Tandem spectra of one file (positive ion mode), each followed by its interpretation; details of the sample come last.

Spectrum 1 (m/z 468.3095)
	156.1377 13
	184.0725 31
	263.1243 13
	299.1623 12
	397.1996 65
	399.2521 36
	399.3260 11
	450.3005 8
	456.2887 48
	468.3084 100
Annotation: lysophosphatidylcholine; LPC 14:0; C22H46NO7P; [M+H]+. It comes off at 68 s.
Peaks:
468.3084 C22H47NO7P+ precursor
299.1623 C12H28O6P+
184.0725 C5H15NO4P+
156.1377 C9H18NO+

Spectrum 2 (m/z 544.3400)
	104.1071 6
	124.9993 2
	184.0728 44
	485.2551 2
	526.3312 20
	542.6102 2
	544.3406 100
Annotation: Lipid: LPC 20:4 (C28H50NO7P, [M+H]+). It comes off at 78 s.
Peaks:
544.3406 C28H51NO7P+ precursor
526.3312 C28H49NO6P+ (H2O lost)
184.0728 C5H15NO4P+
124.9993 C2H6O4P+
104.1071 C5H14NO+

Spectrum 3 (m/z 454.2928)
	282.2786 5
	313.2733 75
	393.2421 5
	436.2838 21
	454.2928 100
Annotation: lysophosphatidylethanolamine; LPE 16:0; C21H44NO7P; [M+H]+. It comes off at 98 s.
Peaks:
454.2928 C21H45NO7P+ precursor
436.2838 C21H43NO6P+ (H2O lost)
313.2733 C19H37O3+
282.2786 C18H36NO+

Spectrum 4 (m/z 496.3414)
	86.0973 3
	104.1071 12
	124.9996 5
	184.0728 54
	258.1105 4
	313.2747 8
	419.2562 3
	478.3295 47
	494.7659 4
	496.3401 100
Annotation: Fragments are those of a lysophosphatidylcholine. Mass fits LPC 16:0, C24H50NO7P, as [M+H]+. It comes off at 101 s.
Peaks:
496.3401 C24H51NO7P+ precursor
478.3295 C24H49NO6P+ (H2O lost)
419.2562 C21H40O6P+ (C3H11NO lost)
313.2747 C19H37O3+
184.0728 C5H15NO4P+
124.9996 C2H6O4P+
104.1071 C5H14NO+
86.0973 C5H12N+

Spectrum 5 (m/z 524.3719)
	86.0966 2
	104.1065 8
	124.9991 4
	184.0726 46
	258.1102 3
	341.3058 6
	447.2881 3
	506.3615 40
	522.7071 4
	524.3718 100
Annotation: Level 3: LPC 18:0 | C26H54NO7P | [M+H]+. It comes off at 135 s.
Peaks:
524.3718 C26H55NO7P+ precursor
506.3615 C26H53NO6P+ (H2O lost)
447.2881 C23H44O6P+ (C3H11NO lost)
341.3058 C21H41O3+
258.1102 C8H21NO6P+
184.0726 C5H15NO4P+
124.9991 C2H6O4P+
104.1065 C5H14NO+
86.0966 C5H12N+

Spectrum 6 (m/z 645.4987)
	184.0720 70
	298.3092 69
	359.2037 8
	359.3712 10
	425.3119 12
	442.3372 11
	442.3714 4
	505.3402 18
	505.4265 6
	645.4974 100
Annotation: Fragments are those of a sphingomyelin. Mass fits SM 30:2;O2, C35H69N2O6P, as [M+H]+. It comes off at 220 s.
Peaks:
645.4974 C35H70N2O6P+ precursor
505.3402 C25H50N2O6P+
425.3119 C20H46N2O5P+
298.3092 C19H40NO+
184.0720 C5H15NO4P+

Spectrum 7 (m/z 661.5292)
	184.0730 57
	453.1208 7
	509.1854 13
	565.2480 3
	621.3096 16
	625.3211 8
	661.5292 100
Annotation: Level 3: SM 31:1;O2 | C36H73N2O6P | [M+H]+. It comes off at 278 s.
Peaks:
661.5292 C36H74N2O6P+ precursor
184.0730 C5H15NO4P+

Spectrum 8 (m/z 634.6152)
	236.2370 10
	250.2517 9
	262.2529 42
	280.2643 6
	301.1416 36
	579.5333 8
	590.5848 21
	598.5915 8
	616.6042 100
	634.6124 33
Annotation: Composition C41H80NO3+; not identified further. It comes off at 496 s.
Peaks:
634.6124 C41H80NO3+ precursor
616.6042 C41H78NO2+ (H2O lost)
598.5915 C41H76NO+ (2 H2O lost)
590.5848 C39H76NO2+ (C2H4O lost)
280.2643 C18H34NO+
262.2529 C18H32N+
250.2517 C17H32N+
236.2370 C16H30N+

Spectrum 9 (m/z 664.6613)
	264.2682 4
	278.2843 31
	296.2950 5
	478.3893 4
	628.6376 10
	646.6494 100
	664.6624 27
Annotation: Composition C43H86NO3+; not identified further. Class: Sphingolipids. It comes off at 539 s.
Peaks:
664.6624 C43H86NO3+ precursor
646.6494 C43H84NO2+ (H2O lost)
628.6376 C43H82NO+ (2 H2O lost)
296.2950 C19H38NO+
278.2843 C19H36N+
264.2682 C18H34N+

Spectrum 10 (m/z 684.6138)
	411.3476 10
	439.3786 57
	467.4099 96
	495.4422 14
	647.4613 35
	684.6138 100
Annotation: [M+NH4]+ of TG 38:0, C41H78O6 (rule-based lipid annotation). It comes off at 541 s.
Peaks:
684.6138 C41H82NO6+ precursor
495.4422 C31H59O4+
467.4099 C29H55O4+
439.3786 C27H51O4+
411.3476 C25H47O4+

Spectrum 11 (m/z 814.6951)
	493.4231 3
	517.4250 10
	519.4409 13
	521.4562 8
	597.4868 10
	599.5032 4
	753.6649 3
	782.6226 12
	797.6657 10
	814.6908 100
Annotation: Composition C51H92NO6+; not identified further. Class: Glycerolipids. It comes off at 568 s.
Peaks:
814.6908 C51H92NO6+ precursor
797.6657 C51H89O6+ (NH3 lost)
753.6649 C49H87NO4+•
599.5032 C39H67O4+
597.4868 C39H65O4+
521.4562 C33H61O4+
519.4409 C33H59O4+
517.4250 C33H57O4+
493.4231 C31H57O4+

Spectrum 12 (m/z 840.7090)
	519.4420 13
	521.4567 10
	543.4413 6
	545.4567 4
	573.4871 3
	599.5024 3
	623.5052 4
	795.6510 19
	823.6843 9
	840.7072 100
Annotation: [M+NH4]+ of TG 50:6, C53H90O6 (rule-based lipid annotation). It comes off at 575 s.
Peaks:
840.7072 C53H94NO6+ precursor
823.6843 C53H91O6+ (NH3 lost)
795.6510 C51H87O6+ (C2H7N lost)
623.5052 C41H67O4+
599.5024 C39H67O4+
573.4871 C37H65O4+
545.4567 C35H61O4+
543.4413 C35H59O4+
521.4567 C33H61O4+
519.4420 C33H59O4+

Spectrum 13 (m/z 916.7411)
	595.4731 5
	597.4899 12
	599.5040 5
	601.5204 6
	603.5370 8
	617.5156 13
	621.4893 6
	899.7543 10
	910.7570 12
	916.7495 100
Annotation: Level 4: C59H98NO6+. It comes off at 576 s.
Peaks:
621.4893 C41H65O4+
601.5204 C39H69O4+
599.5040 C39H67O4+
595.4731 C39H63O4+

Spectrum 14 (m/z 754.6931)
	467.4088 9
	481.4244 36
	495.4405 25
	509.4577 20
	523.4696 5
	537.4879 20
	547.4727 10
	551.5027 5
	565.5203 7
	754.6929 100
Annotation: triacylglycerol; TG 43:0; C46H88O6; [M+NH4]+. It comes off at 592 s.
Peaks:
754.6929 C46H92NO6+ precursor
565.5203 C36H69O4+
551.5027 C35H67O4+
537.4879 C34H65O4+
523.4696 C33H63O4+
509.4577 C32H61O4+
495.4405 C31H59O4+
481.4244 C30H57O4+
467.4088 C29H55O4+

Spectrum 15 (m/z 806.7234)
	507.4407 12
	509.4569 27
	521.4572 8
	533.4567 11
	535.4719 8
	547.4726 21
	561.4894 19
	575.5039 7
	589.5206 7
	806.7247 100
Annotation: [M+NH4]+ of TG 47:2, C50H92O6 (rule-based lipid annotation). It comes off at 597 s.
Peaks:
806.7247 C50H96NO6+ precursor
589.5206 C38H69O4+
575.5039 C37H67O4+
561.4894 C36H65O4+
547.4726 C35H63O4+
535.4719 C34H63O4+
533.4567 C34H61O4+
521.4572 C33H61O4+
509.4569 C32H61O4+
507.4407 C32H59O4+

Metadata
Method: QTOF positive mode
Run type: pooled QC
Data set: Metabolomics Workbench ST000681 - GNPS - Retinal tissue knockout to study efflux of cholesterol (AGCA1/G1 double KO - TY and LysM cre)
